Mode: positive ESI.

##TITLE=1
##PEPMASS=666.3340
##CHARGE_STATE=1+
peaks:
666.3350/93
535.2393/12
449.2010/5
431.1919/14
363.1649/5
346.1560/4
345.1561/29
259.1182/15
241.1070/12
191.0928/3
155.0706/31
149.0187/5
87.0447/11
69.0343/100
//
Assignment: Ion C30H52NO15+, likely [M+NH4]+ of C30H48O15; structure open. Class: Carboxylic acids and derivatives. RT = 19.4 min.
Peak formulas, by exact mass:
69.0343 = C4H5O+
87.0447 = C4H7O2+
155.0706 = C8H11O3+
259.1182 = C12H19O6+
345.1561 = C16H25O8+
666.3350 = precursor
Chance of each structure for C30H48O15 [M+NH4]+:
CCOC(=O)CC(C)OC(=O)CC(C)OC(=O)CC(C)OC(=O)CC(C)OC(=O)CC(C)OC(=O)CC(C)OC(=O)CC(C)O (in silico), p=0.22
something else, p=0.78

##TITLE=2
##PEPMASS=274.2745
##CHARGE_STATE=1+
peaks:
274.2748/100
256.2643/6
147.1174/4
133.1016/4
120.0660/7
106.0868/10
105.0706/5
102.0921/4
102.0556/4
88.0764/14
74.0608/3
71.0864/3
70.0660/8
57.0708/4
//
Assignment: Composition C16H36NO2+; not identified further. RT = 19.4 min.
Peak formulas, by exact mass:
57.0708 = C4H9+
71.0864 = C5H11+
256.2643 = C16H34NO+ (H2O lost)
274.2748 = precursor

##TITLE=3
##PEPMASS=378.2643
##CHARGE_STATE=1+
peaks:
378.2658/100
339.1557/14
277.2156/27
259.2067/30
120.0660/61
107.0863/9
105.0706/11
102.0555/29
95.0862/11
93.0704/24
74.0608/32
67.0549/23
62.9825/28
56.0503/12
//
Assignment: Composition C22H36NO4+; not identified further. Class: Carboxylic acids and derivatives. RT = 19.4 min.
Peak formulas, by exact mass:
56.0503 = C3H6N+
67.0549 = C5H7+
74.0608 = C3H8NO+
93.0704 = C7H9+
95.0862 = C7H11+
102.0555 = C4H8NO2+
105.0706 = C8H9+
107.0863 = C8H11+
120.0660 = C4H10NO3+
259.2067 = C18H27O+ (C4H9NO3 lost)
378.2658 = precursor

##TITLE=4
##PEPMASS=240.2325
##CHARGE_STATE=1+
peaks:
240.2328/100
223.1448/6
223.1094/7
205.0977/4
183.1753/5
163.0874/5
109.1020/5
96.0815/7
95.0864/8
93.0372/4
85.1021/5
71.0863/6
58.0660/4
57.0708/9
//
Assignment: Composition C15H30NO+; not identified further. RT = 19.5 min.
Peak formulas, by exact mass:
57.0708 = C4H9+ (C11H21NO lost)
58.0660 = C3H8N+ (C12H22O lost)
71.0863 = C5H11+ (C10H19NO lost)
85.1021 = C6H13+ (C9H17NO lost)
95.0864 = C7H11+ (C8H19NO lost)
96.0815 = C6H10N+ (C9H20O lost)
109.1020 = C8H13+ (C7H17NO lost)
183.1753 = C12H23O+ (C3H7N lost)
240.2328 = precursor

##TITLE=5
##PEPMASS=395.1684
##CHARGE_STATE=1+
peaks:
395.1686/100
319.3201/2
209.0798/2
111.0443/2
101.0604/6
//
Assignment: Composition C18H28NaO8+; not identified further. RT = 19.6 min.
Peak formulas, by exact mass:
101.0604 = C5H9O2+
111.0443 = C6H7O2+
209.0798 = C9H14NaO4+ (C9H14O4 lost)
395.1686 = precursor

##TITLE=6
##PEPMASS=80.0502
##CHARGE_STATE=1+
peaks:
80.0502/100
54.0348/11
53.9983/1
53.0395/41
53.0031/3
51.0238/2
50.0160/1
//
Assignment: Unassigned. RT = 19.8 min

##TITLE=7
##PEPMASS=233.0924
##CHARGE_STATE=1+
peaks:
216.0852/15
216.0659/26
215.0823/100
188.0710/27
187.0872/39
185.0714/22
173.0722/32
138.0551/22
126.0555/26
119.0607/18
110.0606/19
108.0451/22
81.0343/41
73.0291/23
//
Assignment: Not annotated. RT = 19.9 min

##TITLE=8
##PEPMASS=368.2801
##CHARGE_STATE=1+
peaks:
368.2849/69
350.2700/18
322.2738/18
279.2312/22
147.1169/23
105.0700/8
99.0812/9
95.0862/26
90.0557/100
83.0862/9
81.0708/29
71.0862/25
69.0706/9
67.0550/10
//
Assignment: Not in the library, but it fragments like FA 19:2 amide of alanine offset by +1.9793 = +O -CH2. So [M+H]+ of C21H37NO4. The scaffold is a hypothesis. RT = 19.9 min.
Peak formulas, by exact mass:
67.0550 = C5H7+
69.0706 = C5H9+
71.0862 = C5H11+
81.0708 = C6H9+
83.0862 = C6H11+
90.0557 = C3H8NO2+
95.0862 = C7H11+
99.0812 = C6H11O+
105.0700 = C8H9+
147.1169 = C11H15+
368.2849 = precursor

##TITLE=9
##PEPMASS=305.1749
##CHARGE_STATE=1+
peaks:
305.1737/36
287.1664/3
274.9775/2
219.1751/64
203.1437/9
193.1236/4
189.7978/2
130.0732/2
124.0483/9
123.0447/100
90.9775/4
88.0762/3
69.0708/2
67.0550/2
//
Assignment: Best formula C18H24O4 as [M+H]+; not identified further. RT = 20.3 min.
Peak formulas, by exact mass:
123.0447 = C7H7O2+ (C11H18O2 lost)
203.1437 = C14H19O+ (C4H6O3 lost)
219.1751 = C15H23O+ (C3H2O3 lost)
305.1737 = precursor

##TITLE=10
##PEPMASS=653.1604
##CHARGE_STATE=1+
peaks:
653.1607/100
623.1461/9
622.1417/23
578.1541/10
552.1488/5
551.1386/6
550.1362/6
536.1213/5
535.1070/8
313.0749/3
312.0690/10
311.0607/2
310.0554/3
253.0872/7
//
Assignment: Unassigned. RT = 20.3 min

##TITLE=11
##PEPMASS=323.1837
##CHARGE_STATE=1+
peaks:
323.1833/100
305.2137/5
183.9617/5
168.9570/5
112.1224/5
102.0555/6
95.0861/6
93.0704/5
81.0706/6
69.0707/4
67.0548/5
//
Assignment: Composition C16H28NaO5+; not identified further. This ion alone may not settle the call. RT = 20.4 min.
Peak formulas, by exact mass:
67.0548 = C5H7+
69.0707 = C5H9+
81.0706 = C6H9+
93.0704 = C7H9+
95.0861 = C7H11+
323.1833 = precursor

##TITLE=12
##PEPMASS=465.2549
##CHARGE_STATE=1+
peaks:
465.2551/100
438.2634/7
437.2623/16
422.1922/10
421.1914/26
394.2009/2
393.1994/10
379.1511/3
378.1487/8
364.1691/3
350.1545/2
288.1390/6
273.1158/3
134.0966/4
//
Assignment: Unknown. RT = 20.4 min

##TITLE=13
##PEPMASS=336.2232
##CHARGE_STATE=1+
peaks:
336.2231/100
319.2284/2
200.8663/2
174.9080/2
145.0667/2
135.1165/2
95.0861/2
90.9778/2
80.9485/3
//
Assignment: No confident match or formula. RT = 20.7 min

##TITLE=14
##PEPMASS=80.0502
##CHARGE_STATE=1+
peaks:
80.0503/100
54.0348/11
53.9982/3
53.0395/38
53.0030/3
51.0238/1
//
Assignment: Unknown. RT = 20.7 min

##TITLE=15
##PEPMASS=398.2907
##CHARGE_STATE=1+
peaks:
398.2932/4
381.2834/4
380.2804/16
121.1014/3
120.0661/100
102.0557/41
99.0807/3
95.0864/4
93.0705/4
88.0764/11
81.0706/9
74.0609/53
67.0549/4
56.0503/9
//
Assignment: Ion C22H40NO5+, likely [M+H]+ of C22H39NO5; structure open. Class: Carboxylic acids and derivatives. RT = 20.8 min.
Peak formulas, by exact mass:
56.0503 = C3H6N+
67.0549 = C5H7+
74.0609 = C3H8NO+
81.0706 = C6H9+
88.0764 = C4H10NO+
93.0705 = C7H9+
95.0864 = C7H11+
102.0557 = C4H8NO2+
120.0661 = C4H10NO3+
380.2804 = C22H38NO4+ (H2O lost)
398.2932 = precursor

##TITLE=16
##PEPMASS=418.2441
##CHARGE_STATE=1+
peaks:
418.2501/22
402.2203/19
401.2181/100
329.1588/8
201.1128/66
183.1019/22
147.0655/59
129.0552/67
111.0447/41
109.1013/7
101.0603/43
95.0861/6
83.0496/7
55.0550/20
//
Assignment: Composition C20H36NO8+; not identified further. RT = 21.1 min.
Peak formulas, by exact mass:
55.0550 = C4H7+
83.0496 = C5H7O+
95.0861 = C7H11+
101.0603 = C5H9O2+
109.1013 = C8H13+
111.0447 = C6H7O2+
129.0552 = C6H9O3+
147.0655 = C6H11O4+
183.1019 = C10H15O3+
201.1128 = C10H17O4+
401.2181 = C20H33O8+ (NH3 lost)
418.2501 = precursor

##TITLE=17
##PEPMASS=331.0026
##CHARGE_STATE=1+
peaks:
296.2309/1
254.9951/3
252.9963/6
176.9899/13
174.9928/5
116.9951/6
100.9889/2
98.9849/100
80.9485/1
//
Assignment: No annotation. RT = 21.1 min

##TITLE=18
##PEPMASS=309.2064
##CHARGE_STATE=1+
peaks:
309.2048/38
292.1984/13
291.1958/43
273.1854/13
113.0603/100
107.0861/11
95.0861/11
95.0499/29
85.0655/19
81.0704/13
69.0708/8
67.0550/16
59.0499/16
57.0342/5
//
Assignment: Composition C18H29O4+; not identified further. May be an in-source fragment. RT = 21.2 min.
Peak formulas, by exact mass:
57.0342 = C3H5O+
59.0499 = C3H7O+
67.0550 = C5H7+
69.0708 = C5H9+
81.0704 = C6H9+
85.0655 = C5H9O+
95.0499 = C6H7O+
95.0861 = C7H11+
107.0861 = C8H11+
113.0603 = C6H9O2+ (C12H20O2 lost)
273.1854 = C18H25O2+ (2 H2O lost)
309.2048 = precursor

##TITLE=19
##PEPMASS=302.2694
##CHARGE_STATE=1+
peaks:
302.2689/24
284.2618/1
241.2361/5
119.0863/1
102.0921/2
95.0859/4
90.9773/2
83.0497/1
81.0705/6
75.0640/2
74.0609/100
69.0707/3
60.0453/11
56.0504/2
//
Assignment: Composition C17H36NO3+; not identified further. RT = 21.2 min.
Peak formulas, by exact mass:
60.0453 = C2H6NO+
74.0609 = C3H8NO+
81.0705 = C6H9+
95.0859 = C7H11+
302.2689 = precursor

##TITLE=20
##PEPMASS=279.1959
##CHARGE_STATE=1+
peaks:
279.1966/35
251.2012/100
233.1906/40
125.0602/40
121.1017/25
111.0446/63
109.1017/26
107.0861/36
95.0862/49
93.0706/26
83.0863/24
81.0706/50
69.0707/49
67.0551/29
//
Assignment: Composition C17H27O3+; not identified further. RT = 21.6 min.
Peak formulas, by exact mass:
67.0551 = C5H7+
69.0707 = C5H9+
81.0706 = C6H9+ (C11H18O3 lost)
83.0863 = C6H11+ (C11H16O3 lost)
93.0706 = C7H9+ (C10H18O3 lost)
95.0862 = C7H11+ (C10H16O3 lost)
107.0861 = C8H11+ (C9H16O3 lost)
109.1017 = C8H13+ (C9H14O3 lost)
111.0446 = C6H7O2+ (C11H20O lost)
121.1017 = C9H13+ (C8H14O3 lost)
125.0602 = C7H9O2+ (C10H18O lost)
233.1906 = C16H25O+ (CH2O2 lost)
251.2012 = C16H27O2+ (CO lost)
279.1966 = precursor

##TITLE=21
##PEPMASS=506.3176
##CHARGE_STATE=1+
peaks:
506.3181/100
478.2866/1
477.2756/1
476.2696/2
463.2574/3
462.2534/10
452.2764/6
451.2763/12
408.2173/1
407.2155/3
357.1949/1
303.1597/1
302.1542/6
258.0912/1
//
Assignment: Unknown. RT = 21.7 min

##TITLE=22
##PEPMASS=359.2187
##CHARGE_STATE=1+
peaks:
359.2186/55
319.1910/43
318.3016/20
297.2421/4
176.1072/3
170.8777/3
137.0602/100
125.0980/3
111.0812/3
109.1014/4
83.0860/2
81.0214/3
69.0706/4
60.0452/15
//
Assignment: Unassigned. RT = 21.8 min

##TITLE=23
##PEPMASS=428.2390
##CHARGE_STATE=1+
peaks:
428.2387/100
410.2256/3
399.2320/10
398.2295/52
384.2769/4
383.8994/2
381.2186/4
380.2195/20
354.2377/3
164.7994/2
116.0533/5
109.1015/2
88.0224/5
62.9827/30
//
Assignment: No confident match or formula. RT = 21.8 min

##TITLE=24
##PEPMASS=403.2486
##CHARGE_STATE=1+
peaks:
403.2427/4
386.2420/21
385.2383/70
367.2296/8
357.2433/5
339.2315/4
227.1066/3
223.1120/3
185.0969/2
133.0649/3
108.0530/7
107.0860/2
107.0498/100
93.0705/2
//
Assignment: Composition C24H35O5+; not identified further. RT = 21.8 min.
Peak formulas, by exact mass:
107.0498 = C7H7O+
357.2433 = C23H33O3+ (CH2O2 lost)
367.2296 = C24H31O3+ (2 H2O lost)
385.2383 = C24H33O4+ (H2O lost)

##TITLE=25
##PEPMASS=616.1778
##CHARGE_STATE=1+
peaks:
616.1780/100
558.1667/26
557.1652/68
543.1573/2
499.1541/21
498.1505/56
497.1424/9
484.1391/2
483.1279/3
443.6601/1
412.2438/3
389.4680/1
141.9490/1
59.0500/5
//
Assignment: Unassigned. RT = 22.0 min

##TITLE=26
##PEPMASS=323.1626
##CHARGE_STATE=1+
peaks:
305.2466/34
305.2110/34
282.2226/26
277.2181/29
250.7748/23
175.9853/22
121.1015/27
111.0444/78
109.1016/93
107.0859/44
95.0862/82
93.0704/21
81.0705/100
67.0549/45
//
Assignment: Composition C16H28KO4+; not identified further. This ion alone may not settle the call. RT = 22.0 min.
Peak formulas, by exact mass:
67.0549 = C5H7+
81.0705 = C6H9+
93.0704 = C7H9+
95.0862 = C7H11+
107.0859 = C8H11+
109.1016 = C8H13+
111.0444 = C6H7O2+
121.1015 = C9H13+

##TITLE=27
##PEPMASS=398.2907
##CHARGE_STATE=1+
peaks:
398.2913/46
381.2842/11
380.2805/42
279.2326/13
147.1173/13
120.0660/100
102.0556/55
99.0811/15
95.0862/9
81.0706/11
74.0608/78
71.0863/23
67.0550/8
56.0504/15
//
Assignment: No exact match. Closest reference: 3-hydroxyhexadecanoyl threonine, CCCCCCCCCCCCCC(O)CC(=O)NC(C(=O)O)C(C)O ([M+H-H2O]+ 356.2795), shifted by +42.0106 (+C2H2O). That gives C22H40NO5+. The link is tentative. RT = 22.1 min.
Peak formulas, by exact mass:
56.0504 = C3H6N+
67.0550 = C5H7+
71.0863 = C5H11+
74.0608 = C3H8NO+
81.0706 = C6H9+
95.0862 = C7H11+
99.0811 = C6H11O+
102.0556 = C4H8NO2+
120.0660 = C4H10NO3+
279.2326 = C18H31O2+ (C4H9NO3 lost)
380.2805 = C22H38NO4+ (H2O lost)
398.2913 = precursor

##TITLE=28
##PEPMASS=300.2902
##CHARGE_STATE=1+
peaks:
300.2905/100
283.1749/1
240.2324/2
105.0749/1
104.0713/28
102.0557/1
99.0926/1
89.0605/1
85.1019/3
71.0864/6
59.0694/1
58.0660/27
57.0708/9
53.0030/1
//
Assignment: Composition C18H38NO2+; not identified further. RT = 22.1 min.
Peak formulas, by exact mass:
57.0708 = C4H9+
58.0660 = C3H8N+
71.0864 = C5H11+
85.1019 = C6H13+
104.0713 = C4H10NO2+ (C14H28 lost)
300.2905 = precursor
Chance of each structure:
laurcetium, CCCCCCCCCCCC[N+](C)(C)CC(=O)OCC as [M]+, p=0.06
carboxymethyl-dimethyl-tetradecylazanium, CCCCCCCCCCCCCC[N+](C)(C)CC(=O)O as [M+H]+, p=0.04
something else, p=0.90

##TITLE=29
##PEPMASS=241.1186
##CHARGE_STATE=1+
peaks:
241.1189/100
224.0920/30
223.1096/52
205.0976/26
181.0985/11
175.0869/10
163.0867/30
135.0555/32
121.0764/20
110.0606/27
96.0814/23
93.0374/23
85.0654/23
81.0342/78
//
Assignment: Composition C11H17N2O4+; not identified further. RT = 22.1 min.
Peak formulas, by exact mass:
81.0342 = C5H5O+ (C6H12N2O3 lost)
85.0654 = C5H9O+ (C6H8N2O3 lost)
96.0814 = C6H10N+ (C5H7NO4 lost)
110.0606 = C6H8NO+ (C5H9NO3 lost)
121.0764 = C7H9N2+ (C4H8O4 lost)
135.0555 = C7H7N2O+ (C4H10O3 lost)
163.0867 = C9H11N2O+ (C2H6O3 lost)
175.0869 = C10H11N2O+ (CH6O3 lost)
181.0985 = C9H13N2O2+ (C2H4O2 lost)
205.0976 = C11H13N2O2+ (2 H2O lost)
223.1096 = C11H15N2O3+ (H2O lost)
224.0920 = C11H14NO4+ (NH3 lost)
241.1189 = precursor

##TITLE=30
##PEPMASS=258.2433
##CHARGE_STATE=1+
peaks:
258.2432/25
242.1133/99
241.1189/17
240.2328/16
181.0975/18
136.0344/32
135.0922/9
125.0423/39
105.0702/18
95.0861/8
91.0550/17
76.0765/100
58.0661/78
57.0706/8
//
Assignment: Ion C15H32NO2+, likely [M+H]+ of C15H31NO2; structure open. Class: Fatty Acyls. RT = 22.1 min.
Peak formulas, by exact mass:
57.0706 = C4H9+
58.0661 = C3H8N+
76.0765 = C3H10NO+ (C12H22O lost)
91.0550 = C7H7+ (C8H25NO2 lost)
95.0861 = C7H11+ (C8H21NO2 lost)
105.0702 = C8H9+ (C7H23NO2 lost)
240.2328 = C15H30NO+ (H2O lost)
258.2432 = precursor
Chance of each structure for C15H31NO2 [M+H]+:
Lauric isopropanolamide, CCCCCCCCCCCC(=O)NCC(C)O, p=0.10
something else, p=0.90

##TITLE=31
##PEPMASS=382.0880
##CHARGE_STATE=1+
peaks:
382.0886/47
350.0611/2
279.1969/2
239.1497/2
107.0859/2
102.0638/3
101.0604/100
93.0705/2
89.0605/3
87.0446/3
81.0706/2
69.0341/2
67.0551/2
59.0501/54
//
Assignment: Not annotated. RT = 22.2 min

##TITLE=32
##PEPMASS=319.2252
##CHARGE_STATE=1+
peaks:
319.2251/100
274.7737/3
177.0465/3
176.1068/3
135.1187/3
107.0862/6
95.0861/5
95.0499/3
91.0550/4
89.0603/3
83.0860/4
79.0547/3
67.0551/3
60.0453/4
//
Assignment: Composition C18H32NaO3+; not identified further. This ion alone may not settle the call. RT = 22.2 min.
Peak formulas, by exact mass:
67.0551 = C5H7+
79.0547 = C6H7+
83.0860 = C6H11+
91.0550 = C7H7+
95.0499 = C6H7O+
95.0861 = C7H11+
107.0862 = C8H11+
319.2251 = precursor

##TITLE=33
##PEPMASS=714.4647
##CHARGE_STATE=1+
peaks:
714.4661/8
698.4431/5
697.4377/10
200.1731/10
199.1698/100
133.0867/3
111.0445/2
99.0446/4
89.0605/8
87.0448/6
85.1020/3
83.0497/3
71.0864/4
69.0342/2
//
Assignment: Ion C34H68NO14+, likely [M+NH4]+ of C34H64O14; structure open. RT = 22.2 min.
Peak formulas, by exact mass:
87.0448 = C4H7O2+
89.0605 = C4H9O2+
99.0446 = C5H7O2+
199.1698 = C12H23O2+
714.4661 = precursor

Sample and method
Source: Cyrtopodium glutiniferum
Instrument: Q Exactive Plus
Study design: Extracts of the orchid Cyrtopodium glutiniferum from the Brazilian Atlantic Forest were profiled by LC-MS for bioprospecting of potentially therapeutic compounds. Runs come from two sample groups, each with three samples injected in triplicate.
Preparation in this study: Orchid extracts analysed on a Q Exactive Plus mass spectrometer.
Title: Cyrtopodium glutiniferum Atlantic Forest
